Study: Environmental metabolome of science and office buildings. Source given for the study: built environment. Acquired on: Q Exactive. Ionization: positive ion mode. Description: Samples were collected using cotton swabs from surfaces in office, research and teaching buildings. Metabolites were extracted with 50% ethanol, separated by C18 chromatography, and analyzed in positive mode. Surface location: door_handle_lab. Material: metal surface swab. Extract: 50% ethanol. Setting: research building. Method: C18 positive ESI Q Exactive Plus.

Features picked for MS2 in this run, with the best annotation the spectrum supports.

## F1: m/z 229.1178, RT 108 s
strong (>30%): 169.0856 [C9H13O3+ (CH4N2O lost)] 168.1017 [C9H14NO2+ (CH3NO2 lost)] 151.0752 [C9H11O2+ (CH6N2O2 lost)] 150.0911 [C9H12NO+ (CH5NO3 lost)] 105.0698 [C8H9+] 61.0398
medium (5-30%): 211.1096 210.1121 133.0646 [C9H9O+ (CH8N2O3 lost)] 125.0596 [C7H9O2+] 123.0803 [C8H11O+] 109.0647 [C7H9O+] 99.0440 [C5H7O2+] 95.0490 [C6H7O+]
Which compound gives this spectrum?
The ion is C10H17N2O4+. Estimated probability 0.93.

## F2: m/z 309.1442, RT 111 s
strong (>30%): 309.1436 [C15H21N2O5+ precursor] 291.1339 [C15H19N2O4+ (H2O lost)] 121.0395 [C6H5N2O+]
medium (5-30%): 292.1390 249.1596 206.1150 153.0908 [C9H13O2+] 139.0501 [C6H7N2O2+] 135.0804 [C9H11O+] 111.0804 [C7H11O+] 93.0698 [C7H9+] 83.0855 [C6H11+]
weak (<5%): 107.0855 [C8H11+]
Identity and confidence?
Ion C15H21N2O5+, likely [M+H]+ of C15H20N2O5; structure open. Estimated probability 0.82.

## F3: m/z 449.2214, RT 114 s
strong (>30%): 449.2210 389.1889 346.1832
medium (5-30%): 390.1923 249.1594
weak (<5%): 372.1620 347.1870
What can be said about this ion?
Unknown.

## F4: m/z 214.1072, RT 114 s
strong (>30%): 195.1138 175.0963 [C8H15O4+ (C2HN lost)] 168.1016 [C9H14NO2+ (CH2O2 lost)]
medium (5-30%): 186.1123 [C9H16NO3+ (CO lost)] 170.1174 [C9H16NO2+ (CO2 lost)] 157.0857 [C8H13O3+ (C2H3NO lost)] 153.0909 [C9H13O2+ (CH3NO2 lost)] 152.1068 [C9H14NO+ (CH2O3 lost)] 140.1068 [C8H14NO+ (C2H2O3 lost)] 135.0803 [C9H11O+ (CH5NO3 lost)] 111.0803 [C7H11O+] 107.0854 [C8H11+] 95.0854 [C7H11+] 83.0854 [C6H11+]
What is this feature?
The ion is C10H16NO4+. Estimated probability 1.00.

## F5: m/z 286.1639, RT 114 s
strong (>30%): 286.1655 [C14H24NO5+ precursor] 177.0674 114.0549 113.0596 [C6H9O2+]
medium (5-30%): 268.1544 [C14H22NO4+ (H2O lost)] 267.1268 251.1270 [C14H19O4+ (H2O + NH3 lost)] 209.1166 [C12H17O3+ (C2H7NO2 lost)] 130.0862 128.0705 125.0596 [C7H9O2+] 112.0756 99.0440 [C5H7O2+] 81.0698 [C6H9+]
Which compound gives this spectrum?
The ion is C14H24NO5+. Estimated probability 1.00.

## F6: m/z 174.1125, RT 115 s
strong (>30%): 156.1016 [C8H14NO2+ (H2O lost)] 139.0752 [C8H11O2+ (H2O + NH3 lost)] 128.1069 [C7H14NO+ (CH2O2 lost)] 112.0756 [C6H10NO+ (C2H6O2 lost)] 111.0804 [C7H11O+ (CH5NO2 lost)] 86.0963 [C5H12N+ (C3H4O3 lost)] 83.0854 [C6H11+ (C2H5NO3 lost)] 72.0807 [C4H10N+] 69.0699 [C5H9+]
medium (5-30%): 137.0596 132.1018 [C6H14NO2+ (C2H2O lost)] 99.0440 [C5H7O2+ (C3H9NO lost)] 90.0549 [C3H8NO2+ (C5H8O lost)] 87.0440 [C4H7O2+ (C4H9NO lost)]
Annotation?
The ion is C8H16NO3+. Estimated probability 0.99.

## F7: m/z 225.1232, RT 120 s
strong (>30%): 207.1131 [C11H15N2O2+ (H2O lost)]
medium (5-30%): 225.1231 [C11H17N2O3+ precursor] 208.1158 207.1369 179.1178 [C10H15N2O+ (CH2O2 lost)] 165.0908 [C10H13O2+ (CH4N2O lost)] 164.1067 [C10H14NO+ (CH3NO2 lost)] 147.0802 [C10H11O+ (CH6N2O2 lost)] 123.0803 [C8H11O+] 111.0552 [C5H7N2O+] 99.0440 [C5H7O2+] 97.0647 [C6H9O+] 95.0490 [C6H7O+] 85.0647 [C5H9O+]
Annotation?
Ion C11H17N2O3+, likely [M+H]+ of C11H16N2O3; structure open. Estimated probability 0.91.

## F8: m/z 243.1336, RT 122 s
strong (>30%): 197.1284 [C10H17N2O2+ (CH2O2 lost)] 132.1018 [C6H14NO2+] 86.0963 [C5H12N+] 84.0443 [C4H6NO+]
medium (5-30%): 243.1362 [C11H19N2O4+ precursor] 226.1070 [C11H16NO4+ (NH3 lost)] 207.1374 198.1132 [C10H16NO3+ (CH3NO lost)] 143.1066 [C8H15O2+] 129.0656 [C5H9N2O2+] 109.0648 [C7H9O+] 107.0854 [C8H11+] 95.0491 [C6H7O+] 70.0651 [C4H8N+]
What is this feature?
Ion C11H19N2O4+, likely [M+H]+ of C11H18N2O4; structure open. Likely class: Carboxylic acids and derivatives. Estimated probability 0.90.
Ranked candidates for C11H18N2O4 [M+H]+: Pyroglutamylleucine, CC(C)CC(NC(=O)C1CCC(=O)N1)C(=O)O (13%); CC(C)CC1NC(=O)C(CCC(=O)O)NC1=O (3%); something else (84%)

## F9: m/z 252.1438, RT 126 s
strong (>30%): 217.1066 [C10H17O5+ (H2O + NH3 lost)] 143.0701 [C7H11O3+]
medium (5-30%): 199.0963 [C10H15O4+ (2 H2O + NH3 lost)] 193.0836 161.0808 [C7H13O4+ (C3H9NO2 lost)] 125.0596 [C7H9O2+] 123.0803 [C8H11O+] 109.0647 [C7H9O+] 99.0440 [C5H7O2+] 97.0647 [C6H9O+] 95.0490 [C6H7O+] 89.0596 [C4H9O2+] 69.0699 [C5H9+] 59.0494 [C3H7O+]
What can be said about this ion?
Ion C10H22NO6+, likely [M+NH4]+ of C10H18O6; structure open. Likely class: Hydroxy acids and derivatives. Estimated probability 0.94.
Ranked candidates for C10H18O6 [M+NH4]+: 7-(2,3-dihydroxypropoxy)-7-oxoheptanoic acid, O=C(O)CCCCCC(=O)OCC(O)CO (in silico) (13%); O=C(O)CCCCCC(=O)OC(CO)CO (in silico) (5%); something else (82%)

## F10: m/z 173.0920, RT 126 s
strong (>30%): 112.0756 [C6H10NO+ (CH3NO2 lost)] 86.0963 [C5H12N+ (C2HNO3 lost)]
medium (5-30%): 150.0140 137.0596 132.1018 130.0862 [C6H12NO2+ (HNCO lost)] 128.1068 127.0752 109.1011 109.0648 99.0440 [C5H7O2+ (C2H6N2O lost)] 71.0491 [C4H7O+] 69.0699 [C5H9+] 67.0543 [C5H7+]
What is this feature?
The ion is C7H13N2O3+. Estimated probability 0.99.

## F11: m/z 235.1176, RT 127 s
strong (>30%): 217.1064 [C10H17O5+ (H2O lost)] 161.0808 [C7H13O4+ (C3H6O2 lost)] 143.0701 [C7H11O3+ (C3H8O3 lost)] 69.0708
medium (5-30%): 199.0950 173.0812 [C8H13O4+ (C2H6O2 lost)] 147.0651 [C6H11O4+ (C4H8O2 lost)] 139.0753 [C8H11O2+ (C2H8O4 lost)] 129.0545 [C6H9O3+] 125.0596 [C7H9O2+] 115.0753 [C6H11O2+] 111.0440 [C6H7O2+] 101.0596 [C5H9O2+] 97.0647 [C6H9O+]
Best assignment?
Ion C10H19O6+, likely [M+H]+ of C10H18O6; structure open. Estimated probability 0.97.
Ranked candidates for C10H18O6 [M+H]+: 7-(2,3-dihydroxypropoxy)-7-oxoheptanoic acid, O=C(O)CCCCCC(=O)OCC(O)CO (in silico) (11%); O=C(O)CCCCCC(=O)OC(CO)CO (in silico) (3%); something else (86%)

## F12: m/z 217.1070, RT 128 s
strong (>30%): 217.1056 [C10H17O5+ precursor] 143.0701 [C7H11O3+ (C3H6O2 lost)] 69.0699 [C5H9+]
medium (5-30%): 199.0960 [C10H15O4+ (H2O lost)] 183.1014 161.0806 [C7H13O4+ (C3H4O lost)] 139.0753 [C8H11O2+ (C2H6O3 lost)] 125.0595 [C7H9O2+ (C3H8O3 lost)] 115.0752 [C6H11O2+] 99.0439 [C5H7O2+] 97.0647 [C6H9O+] 79.0541 [C6H7+] 76.0392 57.0337 [C3H5O+]
Which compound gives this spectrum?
Tentative composition C10H17O5+. Estimated probability 0.59. May be an in-source fragment of F9.

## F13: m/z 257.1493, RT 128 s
strong (>30%): 197.1168 [C11H17O3+ (CH4N2O lost)] 140.1068 [C8H14NO+] 123.0803 [C8H11O+] 95.0854 [C7H11+]
medium (5-30%): 257.1498 [C12H21N2O4+ precursor] 214.1435 [C11H20NO3+ (HNCO lost)] 179.1062 [C11H15O2+ (CH6N2O2 lost)] 158.1174 [C8H16NO2+ (C4H5NO2 lost)] 153.0908 [C9H13O2+] 141.0909 [C8H13O2+] 137.0959 [C9H13O+] 119.0854 [C9H11+] 99.0440 [C5H7O2+] 97.1011 [C7H13+]
Identity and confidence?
The ion is C12H21N2O4+. Another ion of the same compound would help confirm this. Estimated probability 0.97.

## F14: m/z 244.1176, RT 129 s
strong (>30%): 226.1070 [C11H16NO4+ (H2O lost)] 198.1132 [C10H16NO3+ (CH2O2 lost)] 197.1284 132.1017 [C6H14NO2+] 86.0963 [C5H12N+] 84.0443 [C4H6NO+] 70.0651 [C4H8N+]
medium (5-30%): 244.1191 [C11H18NO5+ precursor] 198.1322 129.0660 116.0705 [C5H10NO2+] 109.0647 [C7H9O+] 101.0596 [C5H9O2+] 95.0490 [C6H7O+]
Best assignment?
The ion is C11H18NO5+. Likely class: Carboxylic acids and derivatives. May be an in-source fragment. Estimated probability 1.00.

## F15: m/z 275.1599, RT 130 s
strong (>30%): 232.1541 [C11H22NO4+ (HNCO lost)] 140.1068 [C8H14NO+] 95.0854 [C7H11+]
medium (5-30%): 257.1494 [C12H21N2O4+ (H2O lost)] 215.1277 [C11H19O4+ (CH4N2O lost)] 214.1435 [C11H20NO3+ (CH3NO2 lost)] 197.1170 [C11H17O3+ (CH6N2O2 lost)] 158.1173 [C8H16NO2+] 141.1102 123.0803 [C8H11O+] 122.0962 [C8H12N+] 111.0439 [C6H7O2+] 97.1011 [C7H13+] 56.0497 [C3H6N+]
What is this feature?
Ion C12H23N2O5+, likely [M+H]+ of C12H22N2O5; structure open. Estimated probability 0.96.

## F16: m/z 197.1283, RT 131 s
strong (>30%): 154.1224 [C9H16NO+ (HNCO lost)] 137.0959 [C9H13O+ (CH4N2O lost)] 136.1120 [C9H14N+ (CH3NO2 lost)] 119.0854 [C9H11+ (CH6N2O2 lost)] 95.0854 [C7H11+] 93.0698 [C7H9+]
medium (5-30%): 179.1055 153.0908 [C9H13O2+ (CH4N2 lost)] 111.0803 [C7H11O+ (C3H6N2O lost)] 109.1011 [C8H13+ (C2H4N2O2 lost)] 91.0541 [C7H7+] 86.0963 [C5H12N+] 61.0398 56.0497 [C3H6N+]
Identity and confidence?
Tentative composition C10H17N2O2+. Another ion of the same compound would help confirm this. Estimated probability 0.88.

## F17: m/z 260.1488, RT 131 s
strong (>30%): 260.1485 [C12H22NO5+ precursor] 242.1750 242.1385 [C12H20NO4+ (H2O lost)] 214.1788 214.1436 [C11H20NO3+ (CH2O2 lost)] 201.1109 196.1331 [C11H18NO2+ (CH2O2 + H2O lost)] 146.0447 [C5H8NO4+] 123.0803 [C8H11O+] 101.0597 [C5H9O2+] 95.0491 [C6H7O+] 86.0599 [C4H8NO+] 85.0647 [C5H9O+] 70.0651 [C4H8N+]
Annotation?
Ion C12H22NO5+, likely [M+H]+ of C12H21NO5; structure open. Estimated probability 0.92.

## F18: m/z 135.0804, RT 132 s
strong (>30%): 135.0804 [C9H11O+ precursor]
medium (5-30%): 117.0698 [C9H9+ (H2O lost)] 107.0854 [C8H11+ (CO lost)] 107.0491 [C7H7O+ (C2H4 lost)] 93.0698 [C7H9+ (C2H2O lost)] 91.0542 [C7H7+ (C2H4O lost)] 79.0542 [C6H7+ (C3H4O lost)] 55.0181 [C3H3O+ (C6H8 lost)]
weak (<5%): 119.0854 115.0542 109.0648 [C7H9O+ (C2H2 lost)] 105.0699 [C8H9+ (CH2O lost)] 94.0650 67.0542 [C5H7+ (C4H4O lost)]
Identity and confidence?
The ion is C9H11O+. Estimated probability 1.00.

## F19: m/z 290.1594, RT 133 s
strong (>30%): 230.1384 [C11H20NO4+ (C2H4O2 lost)] 201.1118 [C10H17O4+ (C3H7NO2 lost)]
medium (5-30%): 253.1185 249.1598 244.1544 [C12H22NO4+ (CH2O2 lost)] 237.1105 226.1435 [C12H20NO3+ (CH2O2 + H2O lost)] 188.0836 [C12H12O2+•] 184.1330 [C10H18NO2+] 153.0909 [C9H13O2+] 114.0548 [C5H8NO2+] 86.0963 [C5H12N+] 70.0652 [C4H8N+] 61.0398
Best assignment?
The ion is C13H24NO6+. Estimated probability 0.90.

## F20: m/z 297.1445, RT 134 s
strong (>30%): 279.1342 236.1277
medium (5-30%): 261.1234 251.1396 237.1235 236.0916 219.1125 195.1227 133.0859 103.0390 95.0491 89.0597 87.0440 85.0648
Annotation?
No confident match or formula.

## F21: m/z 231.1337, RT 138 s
strong (>30%): 231.1339 [C10H19N2O4+ precursor] 213.1235 [C10H17N2O3+ (H2O lost)] 195.1130 [C10H15N2O2+ (2 H2O lost)] 172.1330 [C9H18NO2+ (CHNO2 lost)] 170.1172 [C9H16NO2+ (CH3NO2 lost)]
medium (5-30%): 186.1487 181.0970 [C9H13N2O2+ (CH6O2 lost)] 153.0909 [C9H13O2+ (CH6N2O2 lost)] 152.1068 [C9H14NO+ (CH5NO3 lost)] 144.1018 [C7H14NO2+ (C3H5NO2 lost)] 135.0803 [C9H11O+ (CH8N2O3 lost)] 126.0912 [C7H12NO+] 86.0963 [C5H12N+] 61.0398
What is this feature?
Ion C10H19N2O4+, likely [M+H]+ of C10H18N2O4; structure open. Estimated probability 0.93.

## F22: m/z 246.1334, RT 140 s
strong (>30%): 228.1226 [C11H18NO4+ (H2O lost)] 200.1280 [C10H18NO3+ (CH2O2 lost)] 182.1174 [C10H16NO2+ (CH2O2 + H2O lost)] 86.0963 [C5H12N+] 72.0808 [C4H10N+]
medium (5-30%): 211.1325 169.0858 [C9H13O3+ (C2H7NO2 lost)] 129.0545 [C6H9O3+] 118.0861 [C5H12NO2+] 112.0756 [C6H10NO+] 111.0440 [C6H7O2+] 101.0596 [C5H9O2+] 99.0440 [C5H7O2+] 61.0398
Best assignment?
Ion C11H20NO5+, likely [M+H]+ of C11H19NO5; structure open. Likely class: Carboxylic acids and derivatives. Estimated probability 0.95.

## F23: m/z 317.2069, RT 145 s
strong (>30%): 317.2072 [C15H29N2O5+ precursor] 84.0807 [C5H10N+]
medium (5-30%): 254.1748 [C14H24NO3+ (CH5NO2 lost)] 253.1907 [C14H25N2O2+ (CH2O2 + H2O lost)] 132.0291 [C4H6NO4+] 130.0863 [C6H12NO2+] 129.1021 [C6H13N2O+] 128.0706 [C6H10NO2+] 86.0236 [C3H4NO2+] 85.0396 [C3H5N2O+] 70.0652 [C4H8N+]
weak (<5%): 272.1493 [C13H22NO5+ (C2H7N lost)]
What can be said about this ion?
Tentative composition C15H29N2O5+. Estimated probability 0.61.
Ranked candidates for C15H28N2O5 [M+H]+: 9-[[(5S)-5-amino-5-carboxypentyl]amino]-9-oxononanoic acid, NC(CCCCNC(=O)CCCCCCCC(=O)O)C(=O)O (30%); 9-[[(1S)-5-amino-1-carboxypentyl]amino]-9-oxononanoic acid, NCCCCC(NC(=O)CCCCCCCC(=O)O)C(=O)O (in silico) (6%); something else (64%)

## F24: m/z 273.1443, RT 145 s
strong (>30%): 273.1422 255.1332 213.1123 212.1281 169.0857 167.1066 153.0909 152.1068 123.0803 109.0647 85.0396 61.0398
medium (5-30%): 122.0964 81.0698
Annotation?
Not annotated.

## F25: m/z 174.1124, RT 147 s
strong (>30%): 153.0670 132.1018 [C6H14NO2+ (C2H2O lost)] 128.1068 [C7H14NO+ (CH2O2 lost)] 86.0963 [C5H12N+ (C3H4O3 lost)]
medium (5-30%): 147.0568 139.0752 [C8H11O2+ (H2O + NH3 lost)] 137.0596 131.0359 112.0756 [C6H10NO+ (C2H6O2 lost)] 111.0803 [C7H11O+ (CH5NO2 lost)] 95.0855 [C7H11+ (CH5NO3 lost)] 69.0699 [C5H9+] 67.0543 [C5H7+]
weak (<5%): 71.0491 [C4H7O+]
Which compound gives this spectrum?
Ion C8H16NO3+, likely [M+H]+ of C8H15NO3; structure open. Estimated probability 1.00.
Ranked candidates for C8H15NO3 [M+H]+: N-acetyl-l-leucine, CC(=O)NC(CC(C)C)C(=O)O (46%); N-acetyl-d-norleucine, CCCCC(NC(C)=O)C(=O)O (18%); N-Acetyl-allo-isoleucine, CCC(C)C(NC(C)=O)C(=O)O (12%); something else (24%)

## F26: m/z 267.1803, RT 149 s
strong (>30%): 133.0858 [C6H13O3+] 125.0596 [C7H9O2+] 115.0753 [C6H11O2+] 99.0440 [C5H7O2+] 75.0440 [C3H7O2+] 73.0284 [C3H5O2+] 59.0494 [C3H7O+] 57.0338 [C3H5O+]
medium (5-30%): 249.1170 191.1291 113.0596 [C6H9O2+] 99.0804 [C6H11O+] 97.0647 [C6H9O+] 89.0596 [C4H9O2+]
Which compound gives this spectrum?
Ion C12H27O6+, likely [M+H]+ of C12H26O6; structure open. Estimated probability 0.94.
Ranked candidates for C12H26O6 [M+H]+: 1-[2,3-bis(2-hydroxypropoxy)propoxy]propan-2-ol, CC(O)COCC(COCC(C)O)OCC(C)O (9%); 3-[2,3-bis(3-hydroxypropoxy)propoxy]propan-1-ol, OCCCOCC(COCCCO)OCCCO (6%); something else (85%)

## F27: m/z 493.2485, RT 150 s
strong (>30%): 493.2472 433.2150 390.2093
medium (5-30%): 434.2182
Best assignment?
Unknown.

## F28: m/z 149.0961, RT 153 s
strong (>30%): 149.0958 [C10H13O+ precursor] 105.0334 [C7H5O+ (C3H8 lost)]
medium (5-30%): 131.0854 [C10H11+ (H2O lost)] 121.1011 [C9H13+ (CO lost)] 121.0648 [C8H9O+ (C2H4 lost)] 107.0854 [C8H11+ (C2H2O lost)] 106.0368 93.0698 [C7H9+ (C3H4O lost)] 91.0541 [C7H7+ (C3H6O lost)]
weak (<5%): 105.0698 [C8H9+ (C2H4O lost)] 57.0337 [C3H5O+ (C7H8 lost)]
What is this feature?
The ion is C10H13O+. Estimated probability 1.00.

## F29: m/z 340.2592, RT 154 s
strong (>30%): 340.2585 [C18H34N3O3+ precursor] 322.2484 [C18H32N3O2+ (H2O lost)] 209.1647 [C12H21N2O+]
medium (5-30%): 323.2520 323.1599 227.1752 [C12H23N2O2+] 226.1913 [C12H24N3O+] 173.0923 [C7H13N2O3+] 130.0862 [C6H12NO2+] 114.0912 [C6H12NO+] 113.1072 [C6H13N2+] 112.0756 [C6H10NO+] 96.0807 [C6H10N+] 70.0651 [C4H8N+]
Best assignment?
The ion is C18H34N3O3+. Estimated probability 0.98.

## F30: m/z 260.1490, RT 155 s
strong (>30%): 86.0599 [C4H8NO+]
medium (5-30%): 260.1483 [C12H22NO5+ precursor] 243.1209 242.1378 [C12H20NO4+ (H2O lost)] 201.0790 175.0966 [C8H15O4+ (C4H7NO lost)] 151.0752 [C9H11O2+] 126.0913 [C7H12NO+] 123.0803 [C8H11O+] 111.0803 [C7H11O+] 95.0854 [C7H11+] 83.0855 [C6H11+] 81.0698 [C6H9+] 74.0600 [C3H8NO+]
What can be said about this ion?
The ion is C12H22NO5+. Likely class: Carboxylic acids and derivatives. Estimated probability 1.00.
